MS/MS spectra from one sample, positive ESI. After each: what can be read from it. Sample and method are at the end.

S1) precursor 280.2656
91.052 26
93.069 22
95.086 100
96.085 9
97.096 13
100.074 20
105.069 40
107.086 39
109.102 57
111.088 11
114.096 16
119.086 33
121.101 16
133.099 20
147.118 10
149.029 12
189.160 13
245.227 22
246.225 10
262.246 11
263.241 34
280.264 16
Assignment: The ion is C18H34NO+. Observed at 381 s.
Peak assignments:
- 93.069 = C7H9+
- 95.086 = C7H11+
- 105.069 = C8H9+
- 107.086 = C8H11+
- 109.102 = C8H13+
- 119.086 = C9H11+
- 121.101 = C9H13+
- 147.118 = C11H15+
- 245.227 = C18H29+ (H2O + NH3 lost)
- 280.264 = C18H34NO+ (precursor)

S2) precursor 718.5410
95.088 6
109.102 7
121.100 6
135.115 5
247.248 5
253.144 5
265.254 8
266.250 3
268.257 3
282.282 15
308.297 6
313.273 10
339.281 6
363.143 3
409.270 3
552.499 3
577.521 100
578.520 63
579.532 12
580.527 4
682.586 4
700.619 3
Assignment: Level 3: PE 34:1 | C39H76NO8P | [M+H]+. Observed at 470 s.
Peak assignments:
- 109.102 = C8H13+
- 121.100 = C9H13+
- 135.115 = C10H15+
- 253.144 = C14H21O4+
- 265.254 = C18H33O+
- 282.282 = C18H36NO+
- 308.297 = C20H38NO+
- 313.273 = C19H37O3+
- 577.521 = C37H69O4+

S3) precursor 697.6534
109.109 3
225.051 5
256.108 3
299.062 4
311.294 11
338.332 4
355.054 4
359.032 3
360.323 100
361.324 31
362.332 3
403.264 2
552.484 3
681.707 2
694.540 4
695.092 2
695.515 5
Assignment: The ion is C44H86N2NaO2+. Another ion of the same compound would help confirm this. Observed at 488 s.
Peak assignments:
- 311.294 = C20H39O2+

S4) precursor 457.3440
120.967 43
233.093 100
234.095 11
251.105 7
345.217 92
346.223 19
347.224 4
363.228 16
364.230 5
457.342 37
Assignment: Putatively Tris(2-ethylhexyl)phosphate (C24H51O4P, [M+Na]+): CCCCC(CC)COP(=O)(OCC(CC)CCCC)OCC(CC)CCCC. Observed at 510 s.
Peak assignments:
- 345.217 = C16H35NaO4P+
- 457.342 = C24H51NaO4P+ (precursor)

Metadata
Species named by the depositors: Actinomyces
Mass spectrometer: micrOTOF-Q II
Study design: Marine actinomycete strains were grown alone and in co-culture, with lomovitacin-C and lymphostin standards and media controls, to study antibiotic production by microbial interactions. Runs were acquired on a micrOTOF-Q II.
Treatment: monoculture
Project: Marine Actinos including LomC and Lym standards
Keywords: marine actinomycetes, antibiotics, microbial coculture
